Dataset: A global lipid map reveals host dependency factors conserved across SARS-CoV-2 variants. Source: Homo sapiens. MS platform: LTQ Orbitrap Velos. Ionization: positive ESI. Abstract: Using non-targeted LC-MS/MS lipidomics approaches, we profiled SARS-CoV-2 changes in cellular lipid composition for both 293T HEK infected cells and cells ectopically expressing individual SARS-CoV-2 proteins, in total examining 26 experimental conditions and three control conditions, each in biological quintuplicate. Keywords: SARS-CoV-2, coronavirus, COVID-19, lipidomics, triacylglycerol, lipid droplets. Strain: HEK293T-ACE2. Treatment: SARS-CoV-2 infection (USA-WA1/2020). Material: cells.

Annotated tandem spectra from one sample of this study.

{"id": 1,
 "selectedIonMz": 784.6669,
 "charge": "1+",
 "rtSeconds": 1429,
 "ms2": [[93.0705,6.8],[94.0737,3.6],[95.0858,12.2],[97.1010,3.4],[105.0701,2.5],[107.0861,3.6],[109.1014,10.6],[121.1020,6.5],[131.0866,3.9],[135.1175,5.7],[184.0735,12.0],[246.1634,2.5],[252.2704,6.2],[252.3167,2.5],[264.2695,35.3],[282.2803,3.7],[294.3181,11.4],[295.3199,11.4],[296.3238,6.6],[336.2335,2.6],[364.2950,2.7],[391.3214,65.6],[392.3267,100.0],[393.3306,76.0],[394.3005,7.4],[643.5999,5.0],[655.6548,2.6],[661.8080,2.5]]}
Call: Fragments are those of a hexosylceramide. Mass fits HexCer 18:1;O2/22:0, C46H89NO8, as [M+H]+.
Peak formulas, by exact mass: 93.0705 C7H9+; 95.0858 C7H11+; 109.1014 C8H13+; 121.1020 C9H13+; 135.1175 C10H15+; 264.2695 C18H34N+; 391.3214 C25H43O3+

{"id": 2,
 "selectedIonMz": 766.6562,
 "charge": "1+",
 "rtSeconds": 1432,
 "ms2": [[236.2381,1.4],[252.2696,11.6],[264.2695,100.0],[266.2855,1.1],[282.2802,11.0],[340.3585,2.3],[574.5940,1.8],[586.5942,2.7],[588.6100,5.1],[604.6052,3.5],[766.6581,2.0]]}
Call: Likely formula C46H89NO8 ([M+H-H2O]+, ion C46H88NO7+). Confidence 0.99.
Peak formulas, by exact mass: 252.2696 C17H34N+; 264.2695 C18H34N+; 282.2802 C18H36NO+; 588.6100 C40H78NO+; 766.6581 C46H88NO7+ precursor

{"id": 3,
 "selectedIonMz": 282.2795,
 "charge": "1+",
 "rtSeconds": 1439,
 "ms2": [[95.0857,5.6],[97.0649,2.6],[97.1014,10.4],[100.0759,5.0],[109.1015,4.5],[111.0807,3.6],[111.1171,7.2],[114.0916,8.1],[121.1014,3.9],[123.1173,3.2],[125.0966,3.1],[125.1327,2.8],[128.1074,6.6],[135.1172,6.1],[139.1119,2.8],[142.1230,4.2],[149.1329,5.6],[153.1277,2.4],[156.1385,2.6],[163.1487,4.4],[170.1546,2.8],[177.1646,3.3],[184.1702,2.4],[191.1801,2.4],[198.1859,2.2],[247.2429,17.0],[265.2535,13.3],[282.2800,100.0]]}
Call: C18H35NO, seen as [M+H]+: FA 18:1 amide.
Peak formulas, by exact mass: 95.0857 C7H11+; 97.0649 C6H9O+; 97.1014 C7H13+; 100.0759 C5H10NO+; 109.1015 C8H13+; 111.0807 C7H11O+; 111.1171 C8H15+; 114.0916 C6H12NO+; 121.1014 C9H13+; 123.1173 C9H15+; 125.0966 C8H13O+; 125.1327 C9H17+; 128.1074 C7H14NO+; 135.1172 C10H15+; 139.1119 C9H15O+; 142.1230 C8H16NO+; 149.1329 C11H17+; 153.1277 C10H17O+; 156.1385 C9H18NO+; 170.1546 C10H20NO+; 184.1702 C11H22NO+ (C7H14 lost); 198.1859 C12H24NO+ (C6H12 lost); 247.2429 C18H31+ (H2O + NH3 lost); 265.2535 C18H33O+ (NH3 lost); 282.2800 C18H36NO+ precursor

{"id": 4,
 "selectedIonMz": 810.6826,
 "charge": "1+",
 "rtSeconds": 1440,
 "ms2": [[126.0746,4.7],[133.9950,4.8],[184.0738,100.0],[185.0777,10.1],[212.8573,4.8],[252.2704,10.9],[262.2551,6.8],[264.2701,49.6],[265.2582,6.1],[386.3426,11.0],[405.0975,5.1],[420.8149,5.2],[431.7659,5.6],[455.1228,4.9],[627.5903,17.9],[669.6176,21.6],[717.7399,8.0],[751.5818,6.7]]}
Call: Fragments are those of a hexosylceramide. Mass fits HexCer 18:1;O2/24:1, C48H91NO8, as [M+H]+.
Peak formulas, by exact mass: 264.2701 C18H34N+; 386.3426 C26H44NO+; 669.6176 C45H81O3+

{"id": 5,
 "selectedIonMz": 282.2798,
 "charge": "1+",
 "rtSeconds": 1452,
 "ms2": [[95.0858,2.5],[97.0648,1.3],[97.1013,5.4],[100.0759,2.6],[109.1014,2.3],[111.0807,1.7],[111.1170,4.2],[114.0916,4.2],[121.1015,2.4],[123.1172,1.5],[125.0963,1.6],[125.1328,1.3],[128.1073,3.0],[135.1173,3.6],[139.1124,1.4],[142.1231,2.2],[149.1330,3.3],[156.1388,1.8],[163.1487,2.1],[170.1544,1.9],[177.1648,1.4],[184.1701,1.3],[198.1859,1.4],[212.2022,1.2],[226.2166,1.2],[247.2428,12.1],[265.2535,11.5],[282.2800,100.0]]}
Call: C18H35NO, seen as [M+H]+: FA 18:1 amide. The chain is known only by its carbons and double bonds.
Peak formulas, by exact mass: 95.0858 C7H11+; 97.0648 C6H9O+; 97.1013 C7H13+; 100.0759 C5H10NO+; 109.1014 C8H13+; 111.0807 C7H11O+; 111.1170 C8H15+; 114.0916 C6H12NO+; 121.1015 C9H13+; 123.1172 C9H15+; 125.0963 C8H13O+; 125.1328 C9H17+; 128.1073 C7H14NO+; 135.1173 C10H15+; 139.1124 C9H15O+; 142.1231 C8H16NO+; 149.1330 C11H17+; 156.1388 C9H18NO+; 170.1544 C10H20NO+; 184.1701 C11H22NO+ (C7H14 lost); 198.1859 C12H24NO+ (C6H12 lost); 212.2022 C13H26NO+ (C5H10 lost); 226.2166 C14H28NO+ (C4H8 lost); 247.2428 C18H31+ (H2O + NH3 lost); 265.2535 C18H33O+ (NH3 lost); 282.2800 C18H36NO+ precursor

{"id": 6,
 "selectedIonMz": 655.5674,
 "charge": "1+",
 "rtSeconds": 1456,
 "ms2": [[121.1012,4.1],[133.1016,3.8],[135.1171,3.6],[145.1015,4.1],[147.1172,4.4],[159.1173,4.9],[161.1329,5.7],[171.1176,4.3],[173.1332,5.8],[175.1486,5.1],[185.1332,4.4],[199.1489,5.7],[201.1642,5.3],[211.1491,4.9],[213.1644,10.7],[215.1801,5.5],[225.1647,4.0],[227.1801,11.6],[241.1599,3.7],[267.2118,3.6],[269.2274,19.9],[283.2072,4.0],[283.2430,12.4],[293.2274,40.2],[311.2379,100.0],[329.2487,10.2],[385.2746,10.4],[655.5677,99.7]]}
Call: Ion formula C43H75O4+; adduct and structure open. Confidence 0.99.
Peak formulas, by exact mass: 121.1012 C9H13+; 145.1015 C11H13+; 147.1172 C11H15+; 159.1173 C12H15+; 161.1329 C12H17+; 171.1176 C13H15+; 173.1332 C13H17+; 175.1486 C13H19+; 185.1332 C14H17+; 199.1489 C15H19+; 201.1642 C15H21+; 211.1491 C16H19+; 213.1644 C16H21+; 215.1801 C16H23+; 227.1801 C17H23+; 269.2274 C20H29+; 283.2072 C20H27O+; 283.2430 C21H31+; 293.2274 C22H29+; 311.2379 C22H31O+; 329.2487 C22H33O2+; 385.2746 C25H37O3+; 655.5677 C43H75O4+ precursor

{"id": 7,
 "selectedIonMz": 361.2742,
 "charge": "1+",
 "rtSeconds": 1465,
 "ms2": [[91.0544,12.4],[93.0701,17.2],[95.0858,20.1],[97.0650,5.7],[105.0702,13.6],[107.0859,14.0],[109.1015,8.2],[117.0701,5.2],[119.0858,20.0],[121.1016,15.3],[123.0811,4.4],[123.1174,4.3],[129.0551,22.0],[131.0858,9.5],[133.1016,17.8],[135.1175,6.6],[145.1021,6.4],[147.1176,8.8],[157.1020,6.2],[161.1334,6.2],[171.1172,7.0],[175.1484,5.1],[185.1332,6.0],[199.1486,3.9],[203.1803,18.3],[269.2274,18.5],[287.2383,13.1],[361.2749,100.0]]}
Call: Ion formula C23H37O3+; adduct and structure open. Confidence 1.00.
Peak formulas, by exact mass: 91.0544 C7H7+; 93.0701 C7H9+; 95.0858 C7H11+; 97.0650 C6H9O+; 105.0702 C8H9+; 107.0859 C8H11+; 109.1015 C8H13+; 117.0701 C9H9+; 119.0858 C9H11+; 121.1016 C9H13+; 123.0811 C8H11O+; 123.1174 C9H15+; 129.0551 C6H9O3+; 131.0858 C10H11+; 133.1016 C10H13+; 135.1175 C10H15+; 145.1021 C11H13+; 147.1176 C11H15+; 157.1020 C12H13+; 161.1334 C12H17+; 171.1172 C13H15+; 175.1484 C13H19+; 185.1332 C14H17+; 199.1486 C15H19+; 203.1803 C15H23+; 269.2274 C20H29+ (C3H8O3 lost); 287.2383 C20H31O+ (C3H6O2 lost); 361.2749 C23H37O3+ precursor

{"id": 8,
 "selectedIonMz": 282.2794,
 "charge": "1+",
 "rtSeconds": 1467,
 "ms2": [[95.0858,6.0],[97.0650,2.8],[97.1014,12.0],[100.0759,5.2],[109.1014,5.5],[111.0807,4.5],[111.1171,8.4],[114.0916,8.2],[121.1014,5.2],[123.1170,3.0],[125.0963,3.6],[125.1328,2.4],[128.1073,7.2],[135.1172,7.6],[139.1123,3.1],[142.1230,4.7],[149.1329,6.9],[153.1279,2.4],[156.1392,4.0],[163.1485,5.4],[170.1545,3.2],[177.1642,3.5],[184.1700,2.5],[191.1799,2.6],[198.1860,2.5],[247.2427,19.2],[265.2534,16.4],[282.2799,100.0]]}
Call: FA 18:1 amide, C18H35NO, [M+H]+ (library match). The chain is known only by its carbons and double bonds.
Peak formulas, by exact mass: 95.0858 C7H11+; 97.0650 C6H9O+; 97.1014 C7H13+; 100.0759 C5H10NO+; 109.1014 C8H13+; 111.0807 C7H11O+; 111.1171 C8H15+; 114.0916 C6H12NO+; 121.1014 C9H13+; 123.1170 C9H15+; 125.0963 C8H13O+; 125.1328 C9H17+; 128.1073 C7H14NO+; 135.1172 C10H15+; 139.1123 C9H15O+; 142.1230 C8H16NO+; 149.1329 C11H17+; 153.1279 C10H17O+; 156.1392 C9H18NO+; 170.1545 C10H20NO+; 184.1700 C11H22NO+ (C7H14 lost); 198.1860 C12H24NO+ (C6H12 lost); 247.2427 C18H31+ (H2O + NH3 lost); 265.2534 C18H33O+ (NH3 lost); 282.2799 C18H36NO+ precursor

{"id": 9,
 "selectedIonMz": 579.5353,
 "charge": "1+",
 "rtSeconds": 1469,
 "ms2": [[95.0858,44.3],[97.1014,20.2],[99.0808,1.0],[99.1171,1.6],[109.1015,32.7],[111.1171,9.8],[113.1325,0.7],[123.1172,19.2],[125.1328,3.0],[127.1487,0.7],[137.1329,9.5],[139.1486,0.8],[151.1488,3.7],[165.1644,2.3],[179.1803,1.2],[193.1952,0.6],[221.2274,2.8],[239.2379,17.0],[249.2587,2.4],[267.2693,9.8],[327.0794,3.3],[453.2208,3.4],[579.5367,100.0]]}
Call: Ion formula C37H71O4+; adduct and structure open. Confidence 1.00.
Peak formulas, by exact mass: 95.0858 C7H11+; 97.1014 C7H13+; 109.1015 C8H13+; 111.1171 C8H15+; 123.1172 C9H15+; 125.1328 C9H17+; 137.1329 C10H17+; 151.1488 C11H19+; 165.1644 C12H21+; 221.2274 C16H29+; 239.2379 C16H31O+; 249.2587 C18H33+; 267.2693 C18H35O+; 579.5367 C37H71O4+ precursor

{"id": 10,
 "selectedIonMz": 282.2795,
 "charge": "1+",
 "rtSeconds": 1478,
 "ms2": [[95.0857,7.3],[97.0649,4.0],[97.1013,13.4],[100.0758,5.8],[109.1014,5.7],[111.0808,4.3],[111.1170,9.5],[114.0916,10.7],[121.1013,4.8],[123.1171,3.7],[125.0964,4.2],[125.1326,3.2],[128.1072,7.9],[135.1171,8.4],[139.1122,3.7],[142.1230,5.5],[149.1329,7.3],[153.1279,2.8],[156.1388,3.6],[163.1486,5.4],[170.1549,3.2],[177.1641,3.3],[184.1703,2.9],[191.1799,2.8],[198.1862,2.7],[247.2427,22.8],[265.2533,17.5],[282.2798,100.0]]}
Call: [M+H]+ of FA 18:1 amide, C18H35NO; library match, given at the level the spectrum supports.
Peak formulas, by exact mass: 95.0857 C7H11+; 97.0649 C6H9O+; 97.1013 C7H13+; 100.0758 C5H10NO+; 109.1014 C8H13+; 111.0808 C7H11O+; 111.1170 C8H15+; 114.0916 C6H12NO+; 121.1013 C9H13+; 123.1171 C9H15+; 125.0964 C8H13O+; 125.1326 C9H17+; 128.1072 C7H14NO+; 135.1171 C10H15+; 139.1122 C9H15O+; 142.1230 C8H16NO+; 149.1329 C11H17+; 153.1279 C10H17O+; 156.1388 C9H18NO+; 170.1549 C10H20NO+; 184.1703 C11H22NO+ (C7H14 lost); 198.1862 C12H24NO+ (C6H12 lost); 247.2427 C18H31+ (H2O + NH3 lost); 265.2533 C18H33O+ (NH3 lost); 282.2798 C18H36NO+ precursor

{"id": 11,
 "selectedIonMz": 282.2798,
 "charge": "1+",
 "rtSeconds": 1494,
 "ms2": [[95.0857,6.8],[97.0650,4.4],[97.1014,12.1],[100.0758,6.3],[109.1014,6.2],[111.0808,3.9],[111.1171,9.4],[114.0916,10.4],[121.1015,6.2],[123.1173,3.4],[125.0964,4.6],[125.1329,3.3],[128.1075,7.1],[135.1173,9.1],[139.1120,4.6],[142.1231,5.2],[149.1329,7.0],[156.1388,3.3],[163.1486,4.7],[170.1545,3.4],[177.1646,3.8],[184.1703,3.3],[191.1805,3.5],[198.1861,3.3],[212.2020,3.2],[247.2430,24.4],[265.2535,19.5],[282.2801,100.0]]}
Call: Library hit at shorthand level: FA 18:1 amide | C18H35NO | [M+H]+. The chain is known only by its carbons and double bonds.
Peak formulas, by exact mass: 95.0857 C7H11+; 97.0650 C6H9O+; 97.1014 C7H13+; 100.0758 C5H10NO+; 109.1014 C8H13+; 111.0808 C7H11O+; 111.1171 C8H15+; 114.0916 C6H12NO+; 121.1015 C9H13+; 123.1173 C9H15+; 125.0964 C8H13O+; 125.1329 C9H17+; 128.1075 C7H14NO+; 135.1173 C10H15+; 139.1120 C9H15O+; 142.1231 C8H16NO+; 149.1329 C11H17+; 156.1388 C9H18NO+; 170.1545 C10H20NO+; 184.1703 C11H22NO+ (C7H14 lost); 198.1861 C12H24NO+ (C6H12 lost); 212.2020 C13H26NO+ (C5H10 lost); 247.2430 C18H31+ (H2O + NH3 lost); 265.2535 C18H33O+ (NH3 lost); 282.2801 C18H36NO+ precursor

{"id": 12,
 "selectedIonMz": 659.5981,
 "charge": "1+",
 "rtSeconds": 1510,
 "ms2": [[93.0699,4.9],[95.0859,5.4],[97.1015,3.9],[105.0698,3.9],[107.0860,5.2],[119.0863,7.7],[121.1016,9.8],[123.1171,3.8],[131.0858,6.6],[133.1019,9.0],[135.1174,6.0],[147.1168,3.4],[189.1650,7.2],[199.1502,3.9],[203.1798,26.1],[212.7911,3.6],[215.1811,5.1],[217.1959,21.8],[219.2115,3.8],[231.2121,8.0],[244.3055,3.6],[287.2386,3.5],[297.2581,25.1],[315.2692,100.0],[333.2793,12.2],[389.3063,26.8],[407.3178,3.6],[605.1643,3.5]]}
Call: Ion formula C43H79O4+; adduct and structure open. Confidence 1.00.
Peak formulas, by exact mass: 93.0699 C7H9+; 95.0859 C7H11+; 107.0860 C8H11+; 119.0863 C9H11+; 121.1016 C9H13+; 131.0858 C10H11+; 133.1019 C10H13+; 135.1174 C10H15+; 189.1650 C14H21+; 203.1798 C15H23+; 217.1959 C16H25+; 231.2121 C17H27+; 297.2581 C22H33+; 315.2692 C22H35O+; 333.2793 C22H37O2+; 389.3063 C25H41O3+
